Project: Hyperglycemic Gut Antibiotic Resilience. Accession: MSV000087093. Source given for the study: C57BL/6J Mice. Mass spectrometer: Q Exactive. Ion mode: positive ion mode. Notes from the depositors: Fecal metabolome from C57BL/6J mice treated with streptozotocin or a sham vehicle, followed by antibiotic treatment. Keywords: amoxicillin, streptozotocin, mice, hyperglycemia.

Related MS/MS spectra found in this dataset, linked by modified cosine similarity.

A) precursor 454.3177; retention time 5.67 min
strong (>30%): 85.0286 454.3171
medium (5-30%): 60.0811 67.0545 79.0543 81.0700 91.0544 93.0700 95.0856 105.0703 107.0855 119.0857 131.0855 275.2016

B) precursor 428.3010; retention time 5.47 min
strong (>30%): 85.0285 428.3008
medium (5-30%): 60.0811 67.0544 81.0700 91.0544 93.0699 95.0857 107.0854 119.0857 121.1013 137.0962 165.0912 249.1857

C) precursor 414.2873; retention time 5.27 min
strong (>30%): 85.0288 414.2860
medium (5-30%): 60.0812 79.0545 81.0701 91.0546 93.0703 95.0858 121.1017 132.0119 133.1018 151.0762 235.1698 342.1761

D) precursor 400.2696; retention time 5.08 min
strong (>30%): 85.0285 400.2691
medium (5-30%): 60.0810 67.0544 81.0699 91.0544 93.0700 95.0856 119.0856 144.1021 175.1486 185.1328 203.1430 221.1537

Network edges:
A vs B: delta m/z 26.0167, +C2H2
B vs D: delta m/z 28.0314, +C2H4
B vs C: delta m/z 14.0137, +CH2

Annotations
B: [M+H]+ of CAR 16:2;O2, C23H41NO6 (rule-based lipid annotation). The places of the oxygens and of any double bond are not determined.
A: Fragments: 85.0286 C4H5O2+, 81.0700 C6H9+, 67.0545 C5H7+, 60.0811 C3H10N+. CAR 18:3;O2, C25H43NO6, [M+H]+; acylcarnitine by its class-specific fragments. The places of the oxygens and of any double bond are not determined.
D: CAR 14:2;O2, C21H37NO6, [M+H]+; acylcarnitine by its class-specific fragments. The places of the oxygens and of any double bond are not determined.
C: Fragments: 235.1698 C15H23O2+, 151.0762 C9H11O2+, 93.0703 C7H9+, 85.0288 C4H5O2+, 81.0701 C6H9+, 60.0812 C3H10N+. Level 3: CAR 15:2;O2 | C22H39NO6 | [M+H]+.
